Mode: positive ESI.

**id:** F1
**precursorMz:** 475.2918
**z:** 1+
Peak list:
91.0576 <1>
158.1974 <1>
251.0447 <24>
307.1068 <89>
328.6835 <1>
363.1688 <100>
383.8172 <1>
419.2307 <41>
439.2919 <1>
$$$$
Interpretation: C28H44O4P+; most likely C28H43O4P as [M+H]+. No structure assigned. Class: Organic phosphoric acids and derivatives. Confidence 0.99. Retention time: 43.6 min.
Peak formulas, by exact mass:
- 251.0447 C12H12O4P+
- 307.1068 C16H20O4P+
- 363.1688 C20H28O4P+
- 419.2307 C24H36O4P+ (C4H8 lost)
Possible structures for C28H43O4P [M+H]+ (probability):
- 36% bis(2,4-ditert-butylphenyl) hydrogen phosphate, CC(C)(C)c1ccc(OP(=O)(O)Oc2ccc(C(C)(C)C)cc2C(C)(C)C)c(C(C)(C)C)c1
- 64% none of these

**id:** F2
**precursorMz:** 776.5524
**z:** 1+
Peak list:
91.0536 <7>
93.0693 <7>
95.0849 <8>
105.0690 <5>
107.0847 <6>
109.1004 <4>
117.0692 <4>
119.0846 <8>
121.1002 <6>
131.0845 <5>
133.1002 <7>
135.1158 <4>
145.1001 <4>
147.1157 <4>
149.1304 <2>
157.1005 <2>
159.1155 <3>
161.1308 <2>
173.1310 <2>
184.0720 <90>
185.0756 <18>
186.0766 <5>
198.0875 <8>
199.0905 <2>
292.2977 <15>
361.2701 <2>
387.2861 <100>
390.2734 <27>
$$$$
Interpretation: The ion is C45H79NO7P+. Class: Glycerophospholipids. Confidence 1.00. Retention time: 44.3 min.
Peak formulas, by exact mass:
- 91.0536 C7H7+
- 93.0693 C7H9+
- 95.0849 C7H11+
- 105.0690 C8H9+
- 107.0847 C8H11+
- 109.1004 C8H13+
- 119.0846 C9H11+
- 121.1002 C9H13+
- 131.0845 C10H11+
- 133.1002 C10H13+
- 135.1158 C10H15+
- 145.1001 C11H13+
- 184.0720 C5H15NO4P+
- 198.0875 C6H17NO4P+
- 292.2977 C20H38N+
- 387.2861 C25H39O3+
- 390.2734 C20H41NO4P+

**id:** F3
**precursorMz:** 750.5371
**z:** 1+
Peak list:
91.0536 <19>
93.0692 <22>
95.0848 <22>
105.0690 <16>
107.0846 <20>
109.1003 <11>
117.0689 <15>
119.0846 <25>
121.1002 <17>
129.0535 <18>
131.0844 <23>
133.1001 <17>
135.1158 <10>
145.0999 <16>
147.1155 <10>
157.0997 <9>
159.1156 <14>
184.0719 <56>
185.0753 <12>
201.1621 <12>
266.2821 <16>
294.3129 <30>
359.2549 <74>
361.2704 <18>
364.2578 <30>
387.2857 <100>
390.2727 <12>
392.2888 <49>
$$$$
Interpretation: The ion is C43H77NO7P+. Class: Glycerophospholipids. Confidence 1.00. Retention time: 45.3 min.
Peak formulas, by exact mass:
- 91.0536 C7H7+
- 93.0692 C7H9+
- 95.0848 C7H11+
- 105.0690 C8H9+
- 107.0846 C8H11+
- 109.1003 C8H13+
- 117.0689 C9H9+
- 119.0846 C9H11+
- 121.1002 C9H13+
- 129.0535 C6H9O3+
- 131.0844 C10H11+
- 133.1001 C10H13+
- 135.1158 C10H15+
- 145.0999 C11H13+
- 147.1155 C11H15+
- 157.0997 C12H13+
- 159.1156 C12H15+
- 184.0719 C5H15NO4P+
- 201.1621 C15H21+
- 266.2821 C18H36N+
- 294.3129 C20H40N+
- 359.2549 C23H35O3+
- 361.2704 C23H37O3+
- 364.2578 C18H39NO4P+
- 387.2857 C25H39O3+
- 390.2727 C20H41NO4P+
- 392.2888 C20H43NO4P+

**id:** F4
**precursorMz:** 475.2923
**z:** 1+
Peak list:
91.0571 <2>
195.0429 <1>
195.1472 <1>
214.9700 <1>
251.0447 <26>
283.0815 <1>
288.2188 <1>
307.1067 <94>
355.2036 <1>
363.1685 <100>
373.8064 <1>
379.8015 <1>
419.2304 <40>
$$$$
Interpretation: C28H44O4P+; most likely C28H43O4P as [M+H]+. No structure assigned. Class: Organic phosphoric acids and derivatives. Confidence 0.99. Retention time: 47.0 min.
Peak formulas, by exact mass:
- 251.0447 C12H12O4P+
- 307.1067 C16H20O4P+
- 363.1685 C20H28O4P+
- 419.2304 C24H36O4P+ (C4H8 lost)
Possible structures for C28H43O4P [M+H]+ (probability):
- 36% bis(2,4-ditert-butylphenyl) hydrogen phosphate, CC(C)(C)c1ccc(OP(=O)(O)Oc2ccc(C(C)(C)C)cc2C(C)(C)C)c(C(C)(C)C)c1
- 64% none of these

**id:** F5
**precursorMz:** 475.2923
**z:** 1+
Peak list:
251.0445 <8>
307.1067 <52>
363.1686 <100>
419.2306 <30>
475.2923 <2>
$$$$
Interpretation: C28H44O4P+; most likely C28H43O4P as [M+H]+. No structure assigned. Class: Organic phosphoric acids and derivatives. Confidence 0.99. Retention time: 45.7 min.
Peak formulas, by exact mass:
- 251.0445 C12H12O4P+
- 307.1067 C16H20O4P+
- 363.1686 C20H28O4P+
- 419.2306 C24H36O4P+ (C4H8 lost)
- 475.2923 precursor
Possible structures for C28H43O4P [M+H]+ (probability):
- 36% bis(2,4-ditert-butylphenyl) hydrogen phosphate, CC(C)(C)c1ccc(OP(=O)(O)Oc2ccc(C(C)(C)C)cc2C(C)(C)C)c(C(C)(C)C)c1
- 64% none of these

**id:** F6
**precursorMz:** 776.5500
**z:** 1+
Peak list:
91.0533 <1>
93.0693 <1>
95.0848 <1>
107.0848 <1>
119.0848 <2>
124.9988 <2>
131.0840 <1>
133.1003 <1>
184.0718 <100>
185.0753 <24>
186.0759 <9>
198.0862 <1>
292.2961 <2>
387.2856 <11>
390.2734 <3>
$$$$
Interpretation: The ion is C45H79NO7P+. Class: Glycerophospholipids. Confidence 0.95. Retention time: 45.5 min.
Peak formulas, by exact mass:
- 184.0718 C5H15NO4P+
- 387.2856 C25H39O3+

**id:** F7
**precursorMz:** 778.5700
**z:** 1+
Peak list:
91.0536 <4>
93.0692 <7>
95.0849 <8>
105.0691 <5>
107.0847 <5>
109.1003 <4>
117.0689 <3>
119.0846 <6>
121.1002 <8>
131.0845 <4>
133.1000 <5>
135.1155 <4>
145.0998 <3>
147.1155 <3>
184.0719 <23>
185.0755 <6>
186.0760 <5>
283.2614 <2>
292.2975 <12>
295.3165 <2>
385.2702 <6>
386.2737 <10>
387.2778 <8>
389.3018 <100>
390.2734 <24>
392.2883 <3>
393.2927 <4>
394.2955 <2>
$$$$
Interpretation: The ion is C45H81NO7P+. Class: Glycerophospholipids. Confidence 0.96. Retention time: 47.4 min.
Peak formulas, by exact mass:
- 91.0536 C7H7+
- 93.0692 C7H9+
- 95.0849 C7H11+
- 105.0691 C8H9+
- 107.0847 C8H11+
- 109.1003 C8H13+
- 119.0846 C9H11+
- 121.1002 C9H13+
- 133.1000 C10H13+
- 135.1155 C10H15+
- 184.0719 C5H15NO4P+
- 292.2975 C20H38N+
- 389.3018 C25H41O3+
- 390.2734 C20H41NO4P+

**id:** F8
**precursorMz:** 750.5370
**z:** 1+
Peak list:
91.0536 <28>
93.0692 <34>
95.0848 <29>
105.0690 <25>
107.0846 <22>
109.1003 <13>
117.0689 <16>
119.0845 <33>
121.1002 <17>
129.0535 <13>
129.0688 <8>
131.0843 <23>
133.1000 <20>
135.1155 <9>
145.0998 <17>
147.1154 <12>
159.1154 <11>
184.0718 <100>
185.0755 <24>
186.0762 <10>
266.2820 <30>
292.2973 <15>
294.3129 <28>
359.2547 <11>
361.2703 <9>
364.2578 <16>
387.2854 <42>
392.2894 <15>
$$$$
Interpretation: The ion is C43H77NO7P+. Class: Glycerophospholipids. Confidence 0.95. Retention time: 46.4 min.
Peak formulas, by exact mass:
- 91.0536 C7H7+
- 93.0692 C7H9+
- 95.0848 C7H11+
- 105.0690 C8H9+
- 107.0846 C8H11+
- 109.1003 C8H13+
- 117.0689 C9H9+
- 119.0845 C9H11+
- 121.1002 C9H13+
- 129.0535 C6H9O3+
- 129.0688 C10H9+
- 131.0843 C10H11+
- 133.1000 C10H13+
- 135.1155 C10H15+
- 145.0998 C11H13+
- 147.1154 C11H15+
- 159.1154 C12H15+
- 184.0718 C5H15NO4P+
- 266.2820 C18H36N+
- 292.2973 C20H38N+
- 294.3129 C20H40N+
- 359.2547 C23H35O3+
- 361.2703 C23H37O3+
- 364.2578 C18H39NO4P+
- 387.2854 C25H39O3+
- 392.2894 C20H43NO4P+

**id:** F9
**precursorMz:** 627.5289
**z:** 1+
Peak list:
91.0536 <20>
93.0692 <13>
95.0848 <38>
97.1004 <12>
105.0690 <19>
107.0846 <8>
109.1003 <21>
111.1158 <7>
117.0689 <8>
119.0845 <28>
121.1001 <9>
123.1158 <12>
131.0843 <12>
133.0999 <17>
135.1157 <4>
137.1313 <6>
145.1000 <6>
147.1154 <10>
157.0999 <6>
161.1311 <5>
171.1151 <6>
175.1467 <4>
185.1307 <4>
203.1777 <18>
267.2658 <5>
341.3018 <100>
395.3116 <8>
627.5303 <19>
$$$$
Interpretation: C41H71O4+; most likely C41H72O5 as [M+H-H2O]+. No structure assigned. Class: Glycerolipids. Confidence 0.95. Retention time: 46.1 min.
Peak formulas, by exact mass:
- 91.0536 C7H7+
- 93.0692 C7H9+
- 95.0848 C7H11+
- 97.1004 C7H13+
- 105.0690 C8H9+
- 107.0846 C8H11+
- 109.1003 C8H13+
- 111.1158 C8H15+
- 117.0689 C9H9+
- 119.0845 C9H11+
- 121.1001 C9H13+
- 123.1158 C9H15+
- 131.0843 C10H11+
- 133.0999 C10H13+
- 135.1157 C10H15+
- 137.1313 C10H17+
- 145.1000 C11H13+
- 147.1154 C11H15+
- 157.0999 C12H13+
- 161.1311 C12H17+
- 171.1151 C13H15+
- 203.1777 C15H23+
- 267.2658 C18H35O+
- 341.3018 C21H41O3+
- 395.3116 C24H43O4+
- 627.5303 precursor

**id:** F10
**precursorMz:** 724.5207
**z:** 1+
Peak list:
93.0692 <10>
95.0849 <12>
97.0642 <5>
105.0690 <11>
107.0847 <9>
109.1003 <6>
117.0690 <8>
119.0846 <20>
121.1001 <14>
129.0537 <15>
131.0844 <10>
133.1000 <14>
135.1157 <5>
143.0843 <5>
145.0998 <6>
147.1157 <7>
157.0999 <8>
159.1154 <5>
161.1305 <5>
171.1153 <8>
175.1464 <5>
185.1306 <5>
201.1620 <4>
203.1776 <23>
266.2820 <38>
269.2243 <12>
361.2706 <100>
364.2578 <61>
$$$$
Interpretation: The ion is C41H75NO7P+. Class: Glycerophospholipids. Confidence 1.00. Retention time: 44.2 min.
Peak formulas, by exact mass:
- 93.0692 C7H9+
- 95.0849 C7H11+
- 97.0642 C6H9O+
- 105.0690 C8H9+
- 107.0847 C8H11+
- 109.1003 C8H13+
- 117.0690 C9H9+
- 119.0846 C9H11+
- 121.1001 C9H13+
- 129.0537 C6H9O3+
- 131.0844 C10H11+
- 133.1000 C10H13+
- 135.1157 C10H15+
- 143.0843 C11H11+
- 145.0998 C11H13+
- 147.1157 C11H15+
- 157.0999 C12H13+
- 159.1154 C12H15+
- 161.1305 C12H17+
- 171.1153 C13H15+
- 175.1464 C13H19+
- 185.1306 C14H17+
- 203.1776 C15H23+
- 266.2820 C18H36N+
- 269.2243 C20H29+
- 361.2706 C23H37O3+
- 364.2578 C18H39NO4P+

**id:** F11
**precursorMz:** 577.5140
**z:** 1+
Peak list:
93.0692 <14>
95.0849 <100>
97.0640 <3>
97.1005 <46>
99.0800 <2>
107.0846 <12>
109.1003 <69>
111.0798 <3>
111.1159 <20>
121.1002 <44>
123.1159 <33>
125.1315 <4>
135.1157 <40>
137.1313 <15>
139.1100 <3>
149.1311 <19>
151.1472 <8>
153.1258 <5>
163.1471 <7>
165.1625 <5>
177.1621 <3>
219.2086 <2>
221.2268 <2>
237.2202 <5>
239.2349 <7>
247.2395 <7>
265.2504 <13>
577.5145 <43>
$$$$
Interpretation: The ion is C37H69O4+. Class: Glycerolipids. Confidence 1.00. Retention time: 45.6 min.
Peak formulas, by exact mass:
- 93.0692 C7H9+
- 95.0849 C7H11+
- 97.1005 C7H13+
- 107.0846 C8H11+
- 109.1003 C8H13+
- 111.1159 C8H15+
- 121.1002 C9H13+
- 123.1159 C9H15+
- 135.1157 C10H15+
- 137.1313 C10H17+
- 149.1311 C11H17+
- 151.1472 C11H19+
- 153.1258 C10H17O+
- 163.1471 C12H19+
- 165.1625 C12H21+
- 237.2202 C16H29O+
- 239.2349 C16H31O+
- 247.2395 C18H31+
- 265.2504 C18H33O+
- 577.5145 precursor

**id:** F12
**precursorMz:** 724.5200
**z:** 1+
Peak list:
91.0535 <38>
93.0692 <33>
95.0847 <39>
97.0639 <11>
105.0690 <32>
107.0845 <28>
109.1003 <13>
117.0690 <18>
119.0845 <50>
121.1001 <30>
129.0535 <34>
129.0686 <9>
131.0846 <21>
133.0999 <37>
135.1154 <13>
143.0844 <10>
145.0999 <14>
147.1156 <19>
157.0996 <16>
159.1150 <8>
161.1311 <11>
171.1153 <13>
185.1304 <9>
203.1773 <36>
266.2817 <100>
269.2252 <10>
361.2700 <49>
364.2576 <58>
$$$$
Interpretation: The ion is C41H75NO7P+. Class: Glycerophospholipids. Confidence 1.00. Retention time: 45.3 min.
Peak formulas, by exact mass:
- 91.0535 C7H7+
- 93.0692 C7H9+
- 95.0847 C7H11+
- 97.0639 C6H9O+
- 105.0690 C8H9+
- 107.0845 C8H11+
- 109.1003 C8H13+
- 117.0690 C9H9+
- 119.0845 C9H11+
- 121.1001 C9H13+
- 129.0535 C6H9O3+
- 129.0686 C10H9+
- 131.0846 C10H11+
- 133.0999 C10H13+
- 135.1154 C10H15+
- 143.0844 C11H11+
- 145.0999 C11H13+
- 147.1156 C11H15+
- 157.0996 C12H13+
- 159.1150 C12H15+
- 161.1311 C12H17+
- 171.1153 C13H15+
- 185.1304 C14H17+
- 203.1773 C15H23+
- 266.2817 C18H36N+
- 269.2252 C20H29+
- 361.2700 C23H37O3+
- 364.2576 C18H39NO4P+

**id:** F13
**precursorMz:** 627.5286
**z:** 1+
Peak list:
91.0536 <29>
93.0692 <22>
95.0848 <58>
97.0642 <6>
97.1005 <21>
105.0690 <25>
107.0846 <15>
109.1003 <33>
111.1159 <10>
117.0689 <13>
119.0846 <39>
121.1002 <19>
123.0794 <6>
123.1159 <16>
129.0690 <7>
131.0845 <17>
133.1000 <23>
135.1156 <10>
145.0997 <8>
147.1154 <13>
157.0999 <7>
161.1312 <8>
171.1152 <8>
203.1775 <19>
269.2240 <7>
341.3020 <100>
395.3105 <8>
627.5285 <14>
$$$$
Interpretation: C41H71O4+; most likely C41H72O5 as [M+H-H2O]+. No structure assigned. Class: Glycerolipids. Confidence 0.95. Retention time: 45.1 min.
Peak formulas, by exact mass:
- 91.0536 C7H7+
- 93.0692 C7H9+
- 95.0848 C7H11+
- 97.0642 C6H9O+
- 97.1005 C7H13+
- 105.0690 C8H9+
- 107.0846 C8H11+
- 109.1003 C8H13+
- 111.1159 C8H15+
- 117.0689 C9H9+
- 119.0846 C9H11+
- 121.1002 C9H13+
- 123.0794 C8H11O+
- 123.1159 C9H15+
- 129.0690 C10H9+
- 131.0845 C10H11+
- 133.1000 C10H13+
- 135.1156 C10H15+
- 145.0997 C11H13+
- 147.1154 C11H15+
- 157.0999 C12H13+
- 161.1312 C12H17+
- 171.1152 C13H15+
- 203.1775 C15H23+
- 269.2240 C20H29+
- 341.3020 C21H41O3+
- 627.5285 precursor

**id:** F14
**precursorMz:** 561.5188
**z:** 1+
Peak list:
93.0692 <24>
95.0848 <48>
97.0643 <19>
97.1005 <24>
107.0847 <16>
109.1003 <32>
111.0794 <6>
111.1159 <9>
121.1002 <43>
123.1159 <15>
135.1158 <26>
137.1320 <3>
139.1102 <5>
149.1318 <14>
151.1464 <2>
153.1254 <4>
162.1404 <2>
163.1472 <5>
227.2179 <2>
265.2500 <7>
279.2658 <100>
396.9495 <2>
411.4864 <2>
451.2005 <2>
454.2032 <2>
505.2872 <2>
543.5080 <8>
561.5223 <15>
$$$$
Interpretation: Tentative composition C37H69O3+. Confidence 0.87. Retention time: 48.6 min.
Peak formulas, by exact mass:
- 93.0692 C7H9+
- 95.0848 C7H11+
- 97.0643 C6H9O+
- 97.1005 C7H13+
- 107.0847 C8H11+
- 109.1003 C8H13+
- 111.0794 C7H11O+
- 111.1159 C8H15+
- 121.1002 C9H13+
- 123.1159 C9H15+
- 135.1158 C10H15+
- 139.1102 C9H15O+
- 149.1318 C11H17+
- 163.1472 C12H19+
- 265.2500 C18H33O+
- 279.2658 C19H35O+
- 543.5080 C37H67O2+ (H2O lost)
- 561.5223 precursor

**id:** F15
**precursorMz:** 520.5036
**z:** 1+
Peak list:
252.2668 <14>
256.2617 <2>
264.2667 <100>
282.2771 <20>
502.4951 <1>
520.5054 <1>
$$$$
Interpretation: ceramide; Cer 18:1;O2/16:0; C34H67NO3; [M+H-H2O]+. Double-bond positions are not determined. Retention time: 44.1 min.
Peak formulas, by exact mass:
- 252.2668 C17H34N+
- 264.2667 C18H34N+
- 282.2771 C18H36NO+
- 520.5054 precursor

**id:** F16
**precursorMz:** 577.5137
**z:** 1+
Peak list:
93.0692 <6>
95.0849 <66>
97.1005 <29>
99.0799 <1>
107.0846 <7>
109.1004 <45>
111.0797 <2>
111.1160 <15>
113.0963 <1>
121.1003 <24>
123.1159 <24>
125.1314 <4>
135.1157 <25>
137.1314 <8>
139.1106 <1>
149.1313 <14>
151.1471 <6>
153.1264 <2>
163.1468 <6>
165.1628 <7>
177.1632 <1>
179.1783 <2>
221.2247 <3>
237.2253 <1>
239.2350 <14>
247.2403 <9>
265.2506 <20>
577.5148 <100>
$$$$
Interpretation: The ion is C37H69O4+. Class: Glycerolipids. Confidence 1.00. Retention time: 44.6 min.
Peak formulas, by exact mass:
- 93.0692 C7H9+
- 95.0849 C7H11+
- 97.1005 C7H13+
- 107.0846 C8H11+
- 109.1004 C8H13+
- 111.1160 C8H15+
- 121.1003 C9H13+
- 123.1159 C9H15+
- 125.1314 C9H17+
- 135.1157 C10H15+
- 137.1314 C10H17+
- 149.1313 C11H17+
- 151.1471 C11H19+
- 163.1468 C12H19+
- 165.1628 C12H21+
- 221.2247 C16H29+
- 239.2350 C16H31O+
- 247.2403 C18H31+
- 265.2506 C18H33O+
- 577.5148 precursor

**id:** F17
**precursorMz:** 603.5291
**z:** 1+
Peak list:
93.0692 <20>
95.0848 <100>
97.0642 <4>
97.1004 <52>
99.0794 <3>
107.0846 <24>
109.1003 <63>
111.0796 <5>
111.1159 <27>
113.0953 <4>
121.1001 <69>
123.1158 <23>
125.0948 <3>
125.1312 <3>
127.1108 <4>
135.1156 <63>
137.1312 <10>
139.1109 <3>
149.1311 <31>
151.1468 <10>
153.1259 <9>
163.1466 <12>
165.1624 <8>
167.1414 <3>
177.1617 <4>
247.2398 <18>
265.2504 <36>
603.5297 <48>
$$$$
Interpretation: C39H71O4+; most likely C39H72O5 as [M+H-H2O]+. No structure assigned. Class: Glycerolipids. Confidence 0.96. Retention time: 45.0 min.
Peak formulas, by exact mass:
- 93.0692 C7H9+
- 95.0848 C7H11+
- 97.1004 C7H13+
- 107.0846 C8H11+
- 109.1003 C8H13+
- 111.0796 C7H11O+
- 111.1159 C8H15+
- 121.1001 C9H13+
- 123.1158 C9H15+
- 135.1156 C10H15+
- 137.1312 C10H17+
- 149.1311 C11H17+
- 151.1468 C11H19+
- 153.1259 C10H17O+
- 163.1466 C12H19+
- 165.1624 C12H21+
- 247.2398 C18H31+
- 265.2504 C18H33O+
- 603.5297 precursor

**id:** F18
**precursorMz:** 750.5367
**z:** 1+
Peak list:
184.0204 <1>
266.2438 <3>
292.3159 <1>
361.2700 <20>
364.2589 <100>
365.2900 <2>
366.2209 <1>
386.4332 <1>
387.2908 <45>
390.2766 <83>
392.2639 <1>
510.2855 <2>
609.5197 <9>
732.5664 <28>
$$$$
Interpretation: Lipid PE O-38:6 (C43H76NO7P, [M+H]+); chains and positions are not fixed. Confidence 0.96. Retention time: 44.3 min.
Peak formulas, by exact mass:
- 361.2700 C23H37O3+
- 387.2908 C28H37N+•
- 390.2766 C27H36NO+
- 609.5197 C41H69O3+

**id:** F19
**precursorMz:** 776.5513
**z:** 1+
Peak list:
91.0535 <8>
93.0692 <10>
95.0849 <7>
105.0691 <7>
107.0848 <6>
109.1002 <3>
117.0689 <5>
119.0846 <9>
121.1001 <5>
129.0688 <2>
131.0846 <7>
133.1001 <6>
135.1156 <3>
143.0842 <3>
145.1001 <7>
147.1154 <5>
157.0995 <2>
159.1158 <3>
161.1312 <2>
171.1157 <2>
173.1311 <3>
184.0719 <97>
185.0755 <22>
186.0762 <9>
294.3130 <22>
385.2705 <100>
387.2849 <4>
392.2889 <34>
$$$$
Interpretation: The ion is C45H79NO7P+. Class: Glycerophospholipids. Confidence 1.00. Retention time: 48.6 min.
Peak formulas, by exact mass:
- 91.0535 C7H7+
- 93.0692 C7H9+
- 95.0849 C7H11+
- 105.0691 C8H9+
- 107.0848 C8H11+
- 117.0689 C9H9+
- 119.0846 C9H11+
- 121.1001 C9H13+
- 131.0846 C10H11+
- 133.1001 C10H13+
- 145.1001 C11H13+
- 147.1154 C11H15+
- 184.0719 C5H15NO4P+
- 294.3130 C20H40N+
- 387.2849 C25H39O3+
- 392.2889 C20H43NO4P+

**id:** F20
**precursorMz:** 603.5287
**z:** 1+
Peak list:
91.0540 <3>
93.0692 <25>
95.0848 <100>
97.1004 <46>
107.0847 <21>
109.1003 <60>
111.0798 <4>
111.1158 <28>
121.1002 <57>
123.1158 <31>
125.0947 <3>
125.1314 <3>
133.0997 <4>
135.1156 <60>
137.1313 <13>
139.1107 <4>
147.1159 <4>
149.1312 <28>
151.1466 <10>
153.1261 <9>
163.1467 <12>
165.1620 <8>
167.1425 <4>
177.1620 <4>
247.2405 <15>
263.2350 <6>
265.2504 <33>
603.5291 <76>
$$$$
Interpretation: C39H71O4+; most likely C39H72O5 as [M+H-H2O]+. No structure assigned. Class: Glycerolipids. Confidence 0.96. Retention time: 46.3 min.
Peak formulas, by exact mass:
- 93.0692 C7H9+
- 95.0848 C7H11+
- 97.1004 C7H13+
- 107.0847 C8H11+
- 109.1003 C8H13+
- 111.0798 C7H11O+
- 111.1158 C8H15+
- 121.1002 C9H13+
- 123.1158 C9H15+
- 133.0997 C10H13+
- 135.1156 C10H15+
- 137.1313 C10H17+
- 139.1107 C9H15O+
- 149.1312 C11H17+
- 151.1466 C11H19+
- 153.1261 C10H17O+
- 163.1467 C12H19+
- 165.1620 C12H21+
- 177.1620 C13H21+
- 247.2405 C18H31+
- 263.2350 C18H31O+
- 265.2504 C18H33O+
- 603.5291 precursor

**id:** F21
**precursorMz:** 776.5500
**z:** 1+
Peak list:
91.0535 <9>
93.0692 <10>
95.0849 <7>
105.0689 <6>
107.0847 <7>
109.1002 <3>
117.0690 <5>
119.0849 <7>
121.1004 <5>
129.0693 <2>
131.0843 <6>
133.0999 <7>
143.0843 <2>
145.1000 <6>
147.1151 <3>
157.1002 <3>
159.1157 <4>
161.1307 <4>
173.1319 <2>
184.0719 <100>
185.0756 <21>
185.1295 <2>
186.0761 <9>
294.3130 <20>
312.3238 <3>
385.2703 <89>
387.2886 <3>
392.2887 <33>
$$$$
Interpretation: The ion is C45H79NO7P+. Class: Glycerophospholipids. Confidence 0.99. Retention time: 47.5 min.
Peak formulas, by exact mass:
- 91.0535 C7H7+
- 93.0692 C7H9+
- 95.0849 C7H11+
- 105.0689 C8H9+
- 107.0847 C8H11+
- 117.0690 C9H9+
- 119.0849 C9H11+
- 121.1004 C9H13+
- 131.0843 C10H11+
- 133.0999 C10H13+
- 145.1000 C11H13+
- 159.1157 C12H15+
- 184.0719 C5H15NO4P+
- 294.3130 C20H40N+
- 392.2887 C20H43NO4P+

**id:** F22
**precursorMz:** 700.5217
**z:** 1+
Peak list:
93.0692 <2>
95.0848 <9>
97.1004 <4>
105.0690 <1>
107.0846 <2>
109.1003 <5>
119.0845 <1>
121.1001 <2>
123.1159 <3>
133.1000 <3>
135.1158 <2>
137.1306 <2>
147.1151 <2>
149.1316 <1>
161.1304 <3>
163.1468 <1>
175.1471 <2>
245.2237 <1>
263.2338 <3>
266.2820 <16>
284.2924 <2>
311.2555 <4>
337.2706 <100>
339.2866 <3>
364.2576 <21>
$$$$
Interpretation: PE O-34:3, C39H74NO7P, [M+H]+ (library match). Sum composition; the individual chains are not resolved. Compound class: ether phosphatidylethanolamine. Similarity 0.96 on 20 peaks. Retention time: 44.6 min.
Peak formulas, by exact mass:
- 93.0692 C7H9+
- 95.0848 C7H11+
- 97.1004 C7H13+
- 105.0690 C8H9+
- 107.0846 C8H11+
- 109.1003 C8H13+
- 119.0845 C9H11+
- 121.1001 C9H13+
- 123.1159 C9H15+
- 133.1000 C10H13+
- 135.1158 C10H15+
- 137.1306 C10H17+
- 147.1151 C11H15+
- 149.1316 C11H17+
- 161.1304 C12H17+
- 163.1468 C12H19+
- 175.1471 C13H19+
- 245.2237 C18H29+
- 263.2338 C18H31O+
- 266.2820 C18H36N+
- 284.2924 C18H38NO+
- 337.2706 C21H37O3+
- 364.2576 C18H39NO4P+

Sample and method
Organism or sample type: Homo sapiens
Mass spectrometer: LTQ Orbitrap Velos
Preparation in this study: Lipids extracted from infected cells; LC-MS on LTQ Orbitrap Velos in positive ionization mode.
Sample metadata: treatment: icSARS-CoV delta ORF6 mutant infection; time: 12 h post-infection; strain: 2B4; dose: MOI 5; material: cells; method: lipidomics, positive ionization, LTQ Orbitrap Velos
Study: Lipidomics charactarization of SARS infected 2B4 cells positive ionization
